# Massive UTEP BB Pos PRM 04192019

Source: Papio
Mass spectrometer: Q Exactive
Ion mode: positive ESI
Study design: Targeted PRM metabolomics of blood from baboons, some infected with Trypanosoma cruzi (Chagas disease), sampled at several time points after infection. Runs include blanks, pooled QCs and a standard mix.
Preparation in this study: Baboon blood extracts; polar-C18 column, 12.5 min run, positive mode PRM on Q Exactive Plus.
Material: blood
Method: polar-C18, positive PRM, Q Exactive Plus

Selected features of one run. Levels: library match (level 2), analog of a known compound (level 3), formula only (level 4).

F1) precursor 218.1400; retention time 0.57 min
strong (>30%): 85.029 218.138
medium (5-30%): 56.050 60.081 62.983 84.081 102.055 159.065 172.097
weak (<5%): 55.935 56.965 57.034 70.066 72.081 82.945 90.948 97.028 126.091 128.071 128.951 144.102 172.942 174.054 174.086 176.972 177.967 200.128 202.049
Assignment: Ion formula C10H20NO4+; adduct and structure open.
Peak assignments: 218.138 precursor; 172.097 C8H14NO3+ (C2H6O lost); 159.065 C7H11O4+ (C3H9N lost); 128.071 C6H10NO2+ (C4H10O2 lost); 102.055 C4H8NO2+; 85.029 C4H5O2+; 84.081 C5H10N+; 70.066 C4H8N+; 60.081 C3H10N+; 56.050 C3H6N+

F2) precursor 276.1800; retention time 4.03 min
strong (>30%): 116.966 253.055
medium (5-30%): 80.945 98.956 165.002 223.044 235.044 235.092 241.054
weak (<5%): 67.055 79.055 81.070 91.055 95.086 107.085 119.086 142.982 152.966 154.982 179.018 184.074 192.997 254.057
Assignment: Not annotated.

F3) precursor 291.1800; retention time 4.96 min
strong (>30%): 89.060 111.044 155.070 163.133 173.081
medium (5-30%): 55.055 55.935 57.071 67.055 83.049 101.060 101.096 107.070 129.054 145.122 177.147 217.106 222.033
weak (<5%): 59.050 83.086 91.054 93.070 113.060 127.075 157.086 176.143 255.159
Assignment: Likely formula C14H26O6 ([M+H]+, ion C14H27O6+).
Peak assignments: 255.159 C14H23O4+ (2 H2O lost); 217.106 C10H17O5+ (C4H10O lost); 173.081 C8H13O4+; 163.133 C8H19O3+; 155.070 C8H11O3+; 145.122 C8H17O2+; 129.054 C6H9O3+; 127.075 C7H11O2+; 111.044 C6H7O2+; 107.070 C4H11O3+; 101.096 C6H13O+; 101.060 C5H9O2+; 89.060 C4H9O2+; 83.049 C5H7O+; 67.055 C5H7+; 59.050 C3H7O+; 57.071 C4H9+; 55.055 C4H7+
Ranked candidates for C14H26O6 [M+H]+: 6-[2-(2-butoxyethoxy)ethoxy]-6-oxohexanoic acid, CCCCOCCOCCOC(=O)CCCCC(=O)O (46%); other (54%)

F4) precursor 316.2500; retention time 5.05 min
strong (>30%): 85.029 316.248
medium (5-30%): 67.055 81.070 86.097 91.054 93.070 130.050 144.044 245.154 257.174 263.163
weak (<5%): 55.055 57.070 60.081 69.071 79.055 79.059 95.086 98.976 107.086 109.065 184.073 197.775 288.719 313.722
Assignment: Ion formula C17H34NO4+; adduct and structure open. Likely class: Fatty Acyls.
Peak assignments: 316.248 precursor; 257.174 C14H25O4+ (C3H9N lost); 130.050 C5H8NO3+; 93.070 C7H9+; 91.054 C7H7+; 86.097 C5H12N+; 85.029 C4H5O2+; 81.070 C6H9+; 67.055 C5H7+; 60.081 C3H10N+; 55.055 C4H7+

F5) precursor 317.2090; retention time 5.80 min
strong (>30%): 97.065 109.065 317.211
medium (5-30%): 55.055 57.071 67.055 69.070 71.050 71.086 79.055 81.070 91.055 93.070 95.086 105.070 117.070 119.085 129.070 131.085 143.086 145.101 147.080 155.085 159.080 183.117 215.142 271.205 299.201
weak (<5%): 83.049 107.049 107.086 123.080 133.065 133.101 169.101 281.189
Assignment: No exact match. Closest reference: Methyltestosterone, CC12CCC(=O)C=C1CCC1C2CCC2(C)C1CCC2(C)O ([M+H]+ 303.2319), shifted by +13.9793 (+O -H2). 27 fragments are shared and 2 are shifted. That gives C20H28O3 ([M+H]+). Probably CH2 oxidized to a carbonyl; the site is not known. The link is tentative.
Peak assignments: 317.211 precursor; 183.117 C14H15+; 169.101 C13H13+; 159.080 C11H11O+; 155.085 C12H11+; 147.080 C10H11O+; 145.101 C11H13+; 143.086 C11H11+; 133.101 C10H13+; 133.065 C9H9O+; 131.085 C10H11+; 129.070 C10H9+; 123.080 C8H11O+; 119.085 C9H11+; 117.070 C9H9+; 109.065 C7H9O+; 107.086 C8H11+; 107.049 C7H7O+; 105.070 C8H9+; 97.065 C6H9O+; 95.086 C7H11+; 93.070 C7H9+; 91.055 C7H7+; 83.049 C5H7O+; 81.070 C6H9+; 79.055 C6H7+; 69.070 C5H9+; 67.055 C5H7+; 55.055 C4H7+

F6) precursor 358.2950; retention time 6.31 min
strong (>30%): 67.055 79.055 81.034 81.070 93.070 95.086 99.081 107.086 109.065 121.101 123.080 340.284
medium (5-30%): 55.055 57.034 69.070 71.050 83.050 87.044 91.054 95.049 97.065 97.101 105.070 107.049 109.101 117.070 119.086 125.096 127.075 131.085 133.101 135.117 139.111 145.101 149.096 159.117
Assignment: Ion formula C20H40NO4+; adduct and structure open.
Peak assignments: 340.284 C20H38NO3+ (H2O lost); 159.117 C12H15+; 149.096 C10H13O+; 145.101 C11H13+; 139.111 C9H15O+; 135.117 C10H15+; 133.101 C10H13+; 131.085 C10H11+; 127.075 C7H11O2+; 125.096 C8H13O+; 123.080 C8H11O+; 121.101 C9H13+; 119.086 C9H11+; 117.070 C9H9+; 109.101 C8H13+; 109.065 C7H9O+; 107.086 C8H11+; 107.049 C7H7O+; 105.070 C8H9+; 99.081 C6H11O+; 97.101 C7H13+; 97.065 C6H9O+; 95.086 C7H11+; 95.049 C6H7O+; 93.070 C7H9+; 91.054 C7H7+; 87.044 C4H7O2+; 83.050 C5H7O+; 81.070 C6H9+; 81.034 C5H5O+; 79.055 C6H7+; 71.050 C4H7O+; 69.070 C5H9+; 67.055 C5H7+; 57.034 C3H5O+; 55.055 C4H7+

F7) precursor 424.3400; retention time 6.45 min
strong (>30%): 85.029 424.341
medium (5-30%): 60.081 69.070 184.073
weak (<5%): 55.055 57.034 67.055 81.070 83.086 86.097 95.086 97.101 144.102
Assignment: Ion formula C25H46NO4+; adduct and structure open. Likely class: Fatty Acyls.
Peak assignments: 424.341 precursor; 85.029 C4H5O2+; 81.070 C6H9+; 69.070 C5H9+; 60.081 C3H10N+; 55.055 C4H7+

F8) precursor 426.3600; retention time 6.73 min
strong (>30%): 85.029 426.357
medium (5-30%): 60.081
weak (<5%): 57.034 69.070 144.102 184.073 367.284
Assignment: Ion formula C25H48NO4+; adduct and structure open. Likely class: Fatty Acyls.
Peak assignments: 426.357 precursor; 85.029 C4H5O2+; 60.081 C3H10N+

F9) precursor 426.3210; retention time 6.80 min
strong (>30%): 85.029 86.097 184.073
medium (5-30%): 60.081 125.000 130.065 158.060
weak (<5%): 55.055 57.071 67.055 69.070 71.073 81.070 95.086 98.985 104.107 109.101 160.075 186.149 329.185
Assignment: Lipid: CAR 17:2;O (C24H43NO5, [M+H]+). The places of the oxygens and of any double bond are not determined.
Peak assignments: 160.075 C10H10NO+; 158.060 C10H8NO+; 130.065 C9H8N+; 104.107 C5H14NO+; 95.086 C7H11+; 86.097 C5H12N+; 85.029 C4H5O2+; 81.070 C6H9+; 67.055 C5H7+; 60.081 C3H10N+

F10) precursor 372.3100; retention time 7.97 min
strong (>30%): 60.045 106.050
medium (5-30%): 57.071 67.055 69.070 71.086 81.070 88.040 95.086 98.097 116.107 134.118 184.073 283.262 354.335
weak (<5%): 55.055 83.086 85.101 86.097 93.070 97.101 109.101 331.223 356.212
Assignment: C21H41NO4, [M+H]+: Ser-C18:0 or an isomer (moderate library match). C(=O)(CCCCCCCCCCCCCCCCC)NC(CO)C(=O)O Chain isomers are possible.
Peak assignments: 109.101 C8H13+; 106.050 C3H8NO3+; 95.086 C7H11+; 88.040 C3H6NO2+; 85.101 C6H13+; 81.070 C6H9+; 71.086 C5H11+; 67.055 C5H7+; 60.045 C2H6NO+; 57.071 C4H9+

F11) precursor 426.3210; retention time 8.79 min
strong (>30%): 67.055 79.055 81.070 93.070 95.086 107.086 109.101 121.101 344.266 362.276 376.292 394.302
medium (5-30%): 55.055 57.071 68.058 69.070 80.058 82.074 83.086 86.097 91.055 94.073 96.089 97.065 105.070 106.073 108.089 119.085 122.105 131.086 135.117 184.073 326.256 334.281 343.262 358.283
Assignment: Ion formula C24H44NO5+; adduct and structure open.
Peak assignments: 343.262 C23H35O2+ (CH9NO3 lost); 135.117 C10H15+; 131.086 C10H11+; 121.101 C9H13+; 119.085 C9H11+; 109.101 C8H13+; 107.086 C8H11+; 105.070 C8H9+; 97.065 C6H9O+; 95.086 C7H11+; 93.070 C7H9+; 91.055 C7H7+; 86.097 C5H12N+; 83.086 C6H11+; 81.070 C6H9+; 79.055 C6H7+; 69.070 C5H9+; 67.055 C5H7+; 57.071 C4H9+; 55.055 C4H7+
